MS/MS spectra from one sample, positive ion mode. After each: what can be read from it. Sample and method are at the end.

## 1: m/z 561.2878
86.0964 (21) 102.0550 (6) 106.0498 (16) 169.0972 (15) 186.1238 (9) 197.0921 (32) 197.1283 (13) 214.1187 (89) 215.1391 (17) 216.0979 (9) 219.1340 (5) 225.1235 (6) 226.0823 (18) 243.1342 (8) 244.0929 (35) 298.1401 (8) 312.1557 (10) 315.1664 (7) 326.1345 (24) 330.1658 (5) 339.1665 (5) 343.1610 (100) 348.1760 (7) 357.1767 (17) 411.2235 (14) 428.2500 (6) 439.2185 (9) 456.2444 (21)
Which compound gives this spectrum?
Ion C23H41N6O10+, likely [M+H]+ of C23H40N6O10; structure open. Estimated probability 0.99. It comes off at 2.3 min.
Candidates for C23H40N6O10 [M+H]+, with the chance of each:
CCC(C)C(NC(=O)C(CCC(=O)O)NC(=O)C(CC(N)=O)NC(=O)C(N)C(C)C)C(=O)NC(CO)C(=O)O (in silico) (0.15)
not listed (0.85)
Peak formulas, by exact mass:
86.0964 C5H12N+
102.0550 C4H8NO2+
106.0498 C3H8NO3+
169.0972 C8H13N2O2+
186.1238 C8H16N3O2+
197.0921 C9H13N2O3+
197.1283 C10H17N2O2+
214.1187 C9H16N3O3+
215.1391 C10H19N2O3+
216.0979 C8H14N3O4+
219.1340 C9H19N2O4+
225.1235 C11H17N2O3+
226.0823 C9H12N3O4+
244.0929 C9H14N3O5+
298.1401 C13H20N3O5+
312.1557 C14H22N3O5+
315.1664 C13H23N4O5+
326.1345 C14H20N3O6+
330.1658 C14H24N3O6+
339.1665 C15H23N4O5+
348.1760 C14H26N3O7+
439.2185 C20H31N4O7+
456.2444 C20H34N5O7+

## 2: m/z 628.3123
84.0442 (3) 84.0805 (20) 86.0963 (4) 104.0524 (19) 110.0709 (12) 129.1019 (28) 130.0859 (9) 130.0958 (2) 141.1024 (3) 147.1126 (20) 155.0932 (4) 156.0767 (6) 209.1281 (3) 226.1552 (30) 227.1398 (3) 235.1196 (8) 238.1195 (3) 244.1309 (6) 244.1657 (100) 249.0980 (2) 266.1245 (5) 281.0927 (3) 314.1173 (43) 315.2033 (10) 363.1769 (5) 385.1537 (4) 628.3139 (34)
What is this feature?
Ion C27H46N7O8S+, likely [M+H]+ of C27H45N7O8S; structure open. Estimated probability 0.94. It comes off at 2.4 min.
Candidates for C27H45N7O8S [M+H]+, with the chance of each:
CSCCC(NC(=O)C(C)NC(=O)C1CCC(=O)N1)C(=O)NC(C)C(=O)N1CCCC1C(=O)NC(CCCCN)C(=O)O (in silico) (0.20)
not listed (0.80)
Peak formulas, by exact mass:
84.0805 C5H10N+
86.0963 C5H12N+
104.0524 C4H10NS+
110.0709 C5H8N3+
129.1019 C6H13N2O+
130.0859 C6H12NO2+
147.1126 C6H15N2O2+
156.0767 C6H10N3O2+
226.1552 C11H20N3O2+
235.1196 C11H15N4O2+
244.1309 C11H14N7+
244.1657 C11H22N3O3+
315.2033 C14H27N4O4+
385.1537 C16H25N4O5S+
628.3139 C27H46N7O8S+ (precursor)

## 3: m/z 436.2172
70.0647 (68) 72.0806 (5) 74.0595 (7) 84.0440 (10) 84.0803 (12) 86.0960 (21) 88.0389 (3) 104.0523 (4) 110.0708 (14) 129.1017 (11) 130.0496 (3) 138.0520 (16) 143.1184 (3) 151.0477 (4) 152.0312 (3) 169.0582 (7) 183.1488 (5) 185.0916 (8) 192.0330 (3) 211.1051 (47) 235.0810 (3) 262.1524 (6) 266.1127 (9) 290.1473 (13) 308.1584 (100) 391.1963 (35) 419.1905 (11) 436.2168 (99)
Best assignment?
Ion C18H31N5NaO6+, likely [M+Na]+ of C18H31N5O6; structure open. Estimated probability 0.96. It comes off at 2.4 min.
Peak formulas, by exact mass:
70.0647 C4H8N+
72.0806 C4H10N+
74.0595 C3H8NO+
84.0440 C4H6NO+
84.0803 C5H10N+
86.0960 C5H12N+
110.0708 C5H8N3+
129.1017 C6H13N2O+
138.0520 C5H9NNaO2+
169.0582 C5H10N2NaO3+
183.1488 C10H19N2O+
185.0916 C8H13N2O3+
211.1051 C8H16N2NaO3+
262.1524 C12H21N3NaO2+
266.1127 C12H16N3O4+
290.1473 C13H21N3NaO3+
308.1584 C13H23N3NaO4+
391.1963 C17H28N4NaO5+ (loss of CH3NO)
419.1905 C18H28N4NaO6+ (loss of NH3)
436.2168 C18H31N5NaO6+ (precursor)

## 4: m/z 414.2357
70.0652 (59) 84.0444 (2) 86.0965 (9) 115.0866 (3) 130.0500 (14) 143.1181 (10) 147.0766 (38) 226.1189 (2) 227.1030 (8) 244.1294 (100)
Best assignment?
Ion C18H32N5O6+, likely [M+H]+ of C18H31N5O6; structure open. Estimated probability 1.00. It comes off at 2.4 min.
Candidates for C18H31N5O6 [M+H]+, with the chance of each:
CC(C)CC(NC(=O)CN)C(=O)N1CCCC1C(=O)NC(CCC(N)=O)C(=O)O (in silico) (0.06)
CCC(C)C(NC(=O)CN)C(=O)N1CCCC1C(=O)NC(CCC(N)=O)C(=O)O (in silico) (0.05)
not listed (0.89)
Peak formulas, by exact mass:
70.0652 C4H8N+
86.0965 C5H12N+
130.0500 C5H8NO3+
143.1181 C7H15N2O+
147.0766 C5H11N2O3+
227.1030 C10H15N2O4+
244.1294 C10H18N3O4+

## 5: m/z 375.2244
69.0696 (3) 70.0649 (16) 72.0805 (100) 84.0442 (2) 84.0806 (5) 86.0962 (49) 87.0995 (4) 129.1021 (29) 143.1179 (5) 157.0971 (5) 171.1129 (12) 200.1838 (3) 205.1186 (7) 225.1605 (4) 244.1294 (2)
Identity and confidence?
Composition C16H31N4O6+; not identified further. Estimated probability 0.90. It comes off at 2.4 min.
Peak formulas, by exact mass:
70.0649 C4H8N+
72.0805 C4H10N+
84.0806 C5H10N+
86.0962 C5H12N+
129.1021 C6H13N2O+
143.1179 C7H15N2O+
157.0971 C7H13N2O2+
171.1129 C8H15N2O2+
205.1186 C8H17N2O4+
225.1605 C12H21N2O2+

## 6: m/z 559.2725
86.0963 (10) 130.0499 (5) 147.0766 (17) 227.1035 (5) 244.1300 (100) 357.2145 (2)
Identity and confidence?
Composition C23H39N6O10+; not identified further. Class: Polypeptides. Estimated probability 0.99. It comes off at 2.4 min.
Peak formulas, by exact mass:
86.0963 C5H12N+
130.0499 C5H8NO3+
147.0766 C5H11N2O3+
244.1300 C10H18N3O4+

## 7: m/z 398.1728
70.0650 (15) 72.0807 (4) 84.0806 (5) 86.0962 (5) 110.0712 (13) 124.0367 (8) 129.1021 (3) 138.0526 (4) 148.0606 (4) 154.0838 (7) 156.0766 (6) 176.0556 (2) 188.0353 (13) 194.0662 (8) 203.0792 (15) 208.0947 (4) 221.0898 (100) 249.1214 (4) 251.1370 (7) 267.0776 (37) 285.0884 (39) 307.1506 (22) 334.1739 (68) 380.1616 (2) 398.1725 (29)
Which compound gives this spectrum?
Ion C16H29N3NaO5S+, likely [M+Na]+ of C16H29N3O5S; structure open. Estimated probability 0.95. It comes off at 2.4 min.
Candidates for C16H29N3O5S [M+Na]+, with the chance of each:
CC(C)CC(NC(=O)C1CCCN1C(=O)C(N)CCS(C)=O)C(=O)O (in silico) (0.09)
CCC(C)C(NC(=O)C1CCCN1C(=O)C(N)CCS(C)=O)C(=O)O (in silico) (0.07)
not listed (0.84)
Peak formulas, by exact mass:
70.0650 C4H8N+
84.0806 C5H10N+
86.0962 C5H12N+
110.0712 C5H8N3+
124.0367 C4H7NNaO2+
154.0838 C6H13NNaO2+
156.0766 C6H10N3O2+
188.0353 C5H11NNaO3S+
203.0792 C9H12N2NaO2+
221.0898 C9H14N2NaO3+
251.1370 C11H20N2NaO3+
267.0776 C10H16N2NaO3S+
285.0884 C10H18N2NaO4S+
307.1506 C15H24NaO5+ (loss of CH5N3S)
334.1739 C15H25N3NaO4+ (loss of CH4OS)
398.1725 C16H29N3NaO5S+ (precursor)

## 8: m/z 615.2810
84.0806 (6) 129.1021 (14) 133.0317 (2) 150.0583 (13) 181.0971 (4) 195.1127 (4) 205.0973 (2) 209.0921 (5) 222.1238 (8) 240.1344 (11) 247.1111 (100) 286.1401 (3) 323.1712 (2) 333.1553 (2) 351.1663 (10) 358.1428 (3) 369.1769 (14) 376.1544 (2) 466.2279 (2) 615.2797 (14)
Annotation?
Ion C26H43N6O9S+, likely [M+H]+ of C26H42N6O9S; structure open. Estimated probability 0.96. It comes off at 2.5 min.
Candidates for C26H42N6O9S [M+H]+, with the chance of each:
CSCCC(NC(=O)C1CCCN1C(=O)C(CCC(=O)O)NC(=O)C(CCCCN)NC(=O)C1CCC(=O)N1)C(=O)O (in silico) (0.23)
not listed (0.77)
Peak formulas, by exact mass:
84.0806 C5H10N+
129.1021 C6H13N2O+
150.0583 C5H12NO2S+
181.0971 C9H13N2O2+
209.0921 C10H13N2O3+
222.1238 C11H16N3O2+
240.1344 C11H18N3O3+
369.1769 C16H25N4O6+
615.2797 C26H43N6O9S+ (precursor)

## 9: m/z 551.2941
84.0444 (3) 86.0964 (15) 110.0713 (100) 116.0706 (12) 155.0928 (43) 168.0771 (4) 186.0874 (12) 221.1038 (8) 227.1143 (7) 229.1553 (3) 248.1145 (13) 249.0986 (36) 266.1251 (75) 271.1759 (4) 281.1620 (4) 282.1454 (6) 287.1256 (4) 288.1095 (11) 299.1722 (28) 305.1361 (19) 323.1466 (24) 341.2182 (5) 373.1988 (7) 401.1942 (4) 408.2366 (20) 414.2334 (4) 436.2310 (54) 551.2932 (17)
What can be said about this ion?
Ion C24H39N8O7+, likely [M+H]+ of C24H38N8O7; structure open. Class: Polypeptides. Estimated probability 1.00. It comes off at 2.5 min.
Candidates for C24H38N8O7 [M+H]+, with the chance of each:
CCC(C)C(NC(=O)CNC(=O)C(CCC(N)=O)NC(=O)C(N)Cc1cnc[nH]1)C(=O)N1CCCC1C(=O)O (in silico) (0.07)
CC(C)CC(NC(=O)CNC(=O)C(CCC(N)=O)NC(=O)C(N)Cc1cnc[nH]1)C(=O)N1CCCC1C(=O)O (in silico) (0.05)
not listed (0.88)
Peak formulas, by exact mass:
86.0964 C5H12N+
110.0713 C5H8N3+
116.0706 C5H10NO2+
155.0928 C6H11N4O+
186.0874 C7H12N3O3+
221.1038 C10H13N4O2+
227.1143 C9H15N4O3+
248.1145 C11H14N5O2+
249.0986 C11H13N4O3+
266.1251 C11H16N5O3+
287.1256 C13H15N6O2+
288.1095 C13H14N5O3+
305.1361 C13H17N6O3+
323.1466 C13H19N6O4+
373.1988 C18H25N6O3+
551.2932 C24H39N8O7+ (precursor)

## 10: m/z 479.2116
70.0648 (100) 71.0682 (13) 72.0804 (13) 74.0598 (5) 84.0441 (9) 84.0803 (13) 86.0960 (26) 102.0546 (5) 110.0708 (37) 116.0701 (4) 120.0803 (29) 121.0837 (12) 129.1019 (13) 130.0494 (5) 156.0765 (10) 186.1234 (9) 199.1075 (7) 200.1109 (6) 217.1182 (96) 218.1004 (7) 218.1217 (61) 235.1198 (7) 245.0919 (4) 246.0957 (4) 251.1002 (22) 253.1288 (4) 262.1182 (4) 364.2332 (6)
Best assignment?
Composition C20H32N4NaO8+; not identified further. This ion alone may not settle the call. Estimated probability 0.98. It comes off at 2.5 min.
Peak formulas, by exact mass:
70.0648 C4H8N+
72.0804 C4H10N+
74.0598 C3H8NO+
84.0441 C4H6NO+
84.0803 C5H10N+
86.0960 C5H12N+
102.0546 C4H8NO2+
110.0708 C5H8N3+
120.0803 C8H10N+
129.1019 C6H13N2O+
130.0494 C5H8NO3+
156.0765 C6H10N3O2+
186.1234 C8H16N3O2+
199.1075 C9H15N2O3+
217.1182 C9H17N2O4+
218.1004 C7H17NNaO5+
245.0919 C13H13N2O3+
251.1002 C10H16N2NaO4+

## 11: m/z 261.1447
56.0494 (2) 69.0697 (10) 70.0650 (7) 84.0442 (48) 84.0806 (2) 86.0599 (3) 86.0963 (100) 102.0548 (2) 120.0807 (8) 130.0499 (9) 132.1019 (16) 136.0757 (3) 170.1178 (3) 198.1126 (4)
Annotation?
Tentative: gamma-Glutamylleucine (C11H20N2O5, [M+H]+), CC(C)CC(NC(=O)CCC(N)C(=O)O)C(=O)O, or a close isomer. It comes off at 2.5 min.
Peak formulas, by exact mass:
56.0494 C3H6N+
84.0442 C4H6NO+
86.0599 C4H8NO+
86.0963 C5H12N+
102.0548 C4H8NO2+
130.0499 C5H8NO3+
132.1019 C6H14NO2+
170.1178 C9H16NO2+ (loss of C2H5NO3)
198.1126 C10H16NO3+ (loss of CH5NO2)

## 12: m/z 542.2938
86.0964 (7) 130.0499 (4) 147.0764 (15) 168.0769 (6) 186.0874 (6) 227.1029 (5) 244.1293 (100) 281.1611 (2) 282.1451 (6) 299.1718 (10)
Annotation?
Ion C23H40N7O8+, likely [M+H]+ of C23H39N7O8; structure open. Estimated probability 0.98. It comes off at 2.5 min.
Candidates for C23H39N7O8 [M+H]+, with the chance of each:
CC(C)CC(NC(=O)CNC(=O)C(N)CCC(N)=O)C(=O)N1CCCC1C(=O)NC(CCC(N)=O)C(=O)O (in silico) (0.10)
CCC(C)C(NC(=O)CNC(=O)C(N)CCC(N)=O)C(=O)N1CCCC1C(=O)NC(CCC(N)=O)C(=O)O (in silico) (0.03)
not listed (0.87)
Peak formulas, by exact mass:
86.0964 C5H12N+
130.0499 C5H8NO3+
147.0764 C5H11N2O3+
168.0769 C7H10N3O2+
186.0874 C7H12N3O3+
227.1029 C10H15N2O4+
244.1293 C10H18N3O4+
299.1718 C13H23N4O4+

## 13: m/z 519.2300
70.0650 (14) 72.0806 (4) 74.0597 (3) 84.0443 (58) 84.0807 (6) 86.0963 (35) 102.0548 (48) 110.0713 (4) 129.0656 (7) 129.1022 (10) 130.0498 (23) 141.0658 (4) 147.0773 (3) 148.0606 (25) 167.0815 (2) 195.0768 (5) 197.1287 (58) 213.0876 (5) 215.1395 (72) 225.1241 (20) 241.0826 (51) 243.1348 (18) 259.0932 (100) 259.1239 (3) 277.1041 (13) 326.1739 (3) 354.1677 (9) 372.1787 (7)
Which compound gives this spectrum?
Ion C21H35N4O11+, likely [M+H]+ of C21H34N4O11; structure open. Estimated probability 0.98. It comes off at 2.5 min.
Candidates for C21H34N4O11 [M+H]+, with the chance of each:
CC(C)CC(NC(=O)C(N)CCC(=O)O)C(=O)NC(CCC(=O)O)C(=O)NC(CCC(=O)O)C(=O)O (in silico) (0.15)
not listed (0.85)
Peak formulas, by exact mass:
70.0650 C4H8N+
72.0806 C4H10N+
84.0443 C4H6NO+
84.0807 C5H10N+
86.0963 C5H12N+
102.0548 C4H8NO2+
129.0656 C5H9N2O2+
129.1022 C6H13N2O+
130.0498 C5H8NO3+
141.0658 C6H9N2O2+
148.0606 C5H10NO4+
195.0768 C9H11N2O3+
197.1287 C10H17N2O2+
213.0876 C9H13N2O4+
215.1395 C10H19N2O3+
225.1241 C11H17N2O3+
241.0826 C10H13N2O5+
243.1348 C11H19N2O4+
259.0932 C10H15N2O6+
277.1041 C10H17N2O7+

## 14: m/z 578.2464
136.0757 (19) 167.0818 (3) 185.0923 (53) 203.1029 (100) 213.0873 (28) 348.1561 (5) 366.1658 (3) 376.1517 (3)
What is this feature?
Ion C26H36N5O10+, likely [M+H]+ of C26H35N5O10; structure open. Estimated probability 0.99. It comes off at 2.5 min.
Peak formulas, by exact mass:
136.0757 C8H10NO+
185.0923 C8H13N2O3+
203.1029 C8H15N2O4+
213.0873 C9H13N2O4+
348.1561 C17H22N3O5+

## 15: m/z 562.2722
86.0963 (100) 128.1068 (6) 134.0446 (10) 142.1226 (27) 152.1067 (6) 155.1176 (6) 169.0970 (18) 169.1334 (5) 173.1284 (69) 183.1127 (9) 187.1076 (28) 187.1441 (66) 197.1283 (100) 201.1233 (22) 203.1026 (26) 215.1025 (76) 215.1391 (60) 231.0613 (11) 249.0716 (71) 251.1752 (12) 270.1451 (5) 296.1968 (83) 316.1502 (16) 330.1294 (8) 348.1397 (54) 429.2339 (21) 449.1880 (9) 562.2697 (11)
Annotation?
Ion C23H40N5O11+, likely [M+H]+ of C23H39N5O11; structure open. Estimated probability 0.97. It comes off at 2.5 min.
Peak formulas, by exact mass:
86.0963 C5H12N+
128.1068 C7H14NO+
134.0446 C4H8NO4+
142.1226 C8H16NO+
152.1067 C9H14NO+
155.1176 C8H15N2O+
169.0970 C8H13N2O2+
169.1334 C9H17N2O+
173.1284 C8H17N2O2+
183.1127 C9H15N2O2+
187.1076 C8H15N2O3+
187.1441 C9H19N2O2+
197.1283 C10H17N2O2+
201.1233 C9H17N2O3+
203.1026 C8H15N2O4+
215.1025 C9H15N2O4+
215.1391 C10H19N2O3+
231.0613 C8H11N2O6+
249.0716 C8H13N2O7+
251.1752 C14H23N2O2+
270.1451 C12H20N3O4+
296.1968 C15H26N3O3+
316.1502 C13H22N3O6+
330.1294 C13H20N3O7+
348.1397 C13H22N3O8+
449.1880 C17H29N4O10+
562.2697 C23H40N5O11+ (precursor)

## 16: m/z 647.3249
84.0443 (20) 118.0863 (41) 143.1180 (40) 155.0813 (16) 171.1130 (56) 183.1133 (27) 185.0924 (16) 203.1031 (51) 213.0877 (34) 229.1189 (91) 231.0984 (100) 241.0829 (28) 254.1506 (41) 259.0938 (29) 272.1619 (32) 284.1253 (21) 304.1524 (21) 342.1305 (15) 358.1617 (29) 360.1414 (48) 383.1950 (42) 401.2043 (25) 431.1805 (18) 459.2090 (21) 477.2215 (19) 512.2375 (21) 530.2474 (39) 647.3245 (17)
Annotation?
Ion C27H47N6O12+, likely [M+H]+ of C27H46N6O12; structure open. Estimated probability 0.99. It comes off at 2.5 min.
Peak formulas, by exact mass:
84.0443 C4H6NO+
118.0863 C5H12NO2+
143.1180 C7H15N2O+
155.0813 C7H11N2O2+
171.1130 C8H15N2O2+
183.1133 C9H15N2O2+
185.0924 C8H13N2O3+
241.0829 C11H9N6O+
254.1506 C12H20N3O3+
259.0938 C11H11N6O2+
284.1253 C14H20O6+•
342.1305 C14H20N3O7+
358.1617 C15H24N3O7+
383.1950 C19H29NO7+•
459.2090 C19H31N4O9+
477.2215 C24H33N2O8+
647.3245 C27H47N6O12+ (precursor)

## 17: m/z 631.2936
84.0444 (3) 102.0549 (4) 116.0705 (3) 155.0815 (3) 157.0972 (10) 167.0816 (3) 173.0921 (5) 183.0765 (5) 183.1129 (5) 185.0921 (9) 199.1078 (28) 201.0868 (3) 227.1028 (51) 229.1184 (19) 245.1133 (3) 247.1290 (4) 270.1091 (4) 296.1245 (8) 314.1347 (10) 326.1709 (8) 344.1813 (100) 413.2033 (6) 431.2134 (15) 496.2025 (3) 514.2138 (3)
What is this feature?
Ion C26H43N6O12+, likely [M+H]+ of C26H42N6O12; structure open. Class: Polypeptides. Estimated probability 0.98. It comes off at 2.6 min.
Peak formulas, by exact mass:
102.0549 C4H8NO2+
157.0972 C7H13N2O2+
173.0921 C7H13N2O3+
183.0765 C8H11N2O3+
183.1129 C9H15N2O2+
185.0921 C8H13N2O3+
199.1078 C9H15N2O3+
227.1028 C10H15N2O4+
229.1184 C10H17N2O4+
270.1091 C11H16N3O5+
296.1245 C13H18N3O5+
314.1347 C13H20N3O6+
326.1709 C15H24N3O5+
344.1813 C15H26N3O6+

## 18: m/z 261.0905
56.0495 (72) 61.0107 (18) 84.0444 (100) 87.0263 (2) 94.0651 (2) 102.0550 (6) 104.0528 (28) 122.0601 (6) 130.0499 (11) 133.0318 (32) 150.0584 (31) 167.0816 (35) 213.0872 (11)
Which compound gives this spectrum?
Tentative: PyroGlu-Met (C10H16N2O4S, [M+H]+), CSCCC(NC(=O)C1CCC(=O)N1)C(=O)O, or a close isomer. It comes off at 2.6 min.
Peak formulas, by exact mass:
84.0444 C4H6NO+
94.0651 C6H8N+
102.0550 C4H8NO2+
104.0528 C4H10NS+
122.0601 C7H8NO+
130.0499 C5H8NO3+
133.0318 C5H9O2S+
150.0584 C5H12NO2S+
167.0816 C8H11N2O2+ (loss of C2H6O2S)
213.0872 C9H13N2O4+ (loss of CH4S)

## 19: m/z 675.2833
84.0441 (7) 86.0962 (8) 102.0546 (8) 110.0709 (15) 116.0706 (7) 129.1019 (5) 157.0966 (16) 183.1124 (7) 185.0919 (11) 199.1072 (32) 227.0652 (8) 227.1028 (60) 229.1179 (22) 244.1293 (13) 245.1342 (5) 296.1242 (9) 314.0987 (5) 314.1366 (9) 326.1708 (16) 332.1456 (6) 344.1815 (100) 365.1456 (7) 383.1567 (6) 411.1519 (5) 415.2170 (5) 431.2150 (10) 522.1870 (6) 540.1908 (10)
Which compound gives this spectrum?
Ion C27H43N6O14+, likely [M+H]+ of C27H42N6O14; structure open. Estimated probability 0.98. It comes off at 2.6 min.
Peak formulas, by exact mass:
84.0441 C4H6NO+
86.0962 C5H12N+
102.0546 C4H8NO2+
110.0709 C5H8N3+
116.0706 C5H10NO2+
129.1019 C6H13N2O+
157.0966 C7H13N2O2+
183.1124 C9H15N2O2+
185.0919 C8H13N2O3+
199.1072 C9H15N2O3+
227.1028 C10H15N2O4+
229.1179 C10H17N2O4+
244.1293 C10H18N3O4+
296.1242 C13H18N3O5+
314.0987 C12H16N3O7+
326.1708 C15H24N3O5+
332.1456 C13H22N3O7+
344.1815 C15H26N3O6+
383.1567 C16H23N4O7+
411.1519 C17H23N4O8+

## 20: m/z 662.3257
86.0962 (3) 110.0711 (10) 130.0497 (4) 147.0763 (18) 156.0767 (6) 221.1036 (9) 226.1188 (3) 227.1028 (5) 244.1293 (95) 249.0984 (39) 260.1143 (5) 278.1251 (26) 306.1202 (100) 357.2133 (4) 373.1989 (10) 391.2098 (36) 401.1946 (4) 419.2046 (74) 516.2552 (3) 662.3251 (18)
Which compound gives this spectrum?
Ion C29H44N9O9+, likely [M+H]+ of C29H43N9O9; structure open. Estimated probability 0.96. It comes off at 2.6 min.
Candidates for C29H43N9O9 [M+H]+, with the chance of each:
CC(C)CC(NC(=O)CNC(=O)C(Cc1cnc[nH]1)NC(=O)C1CCC(=O)N1)C(=O)N1CCCC1C(=O)NC(CCC(N)=O)C(=O)O (in silico) (0.12)
CCC(C)C(NC(=O)CNC(=O)C(Cc1cnc[nH]1)NC(=O)C1CCC(=O)N1)C(=O)N1CCCC1C(=O)NC(CCC(N)=O)C(=O)O (in silico) (0.09)
not listed (0.79)
Peak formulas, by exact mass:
110.0711 C5H8N3+
130.0497 C5H8NO3+
147.0763 C5H11N2O3+
156.0767 C6H10N3O2+
221.1036 C10H13N4O2+
227.1028 C10H15N2O4+
244.1293 C10H18N3O4+
249.0984 C11H13N4O3+
260.1143 C12H14N5O2+
278.1251 C12H16N5O3+
373.1989 C18H25N6O3+
662.3251 C29H44N9O9+ (precursor)

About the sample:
Source: Escherichia coli
MS platform: Orbitrap ID-X
Extract: methanol pellet extraction
Medium: LB
Method: Orbitrap ID-X LC-MS/MS
Study: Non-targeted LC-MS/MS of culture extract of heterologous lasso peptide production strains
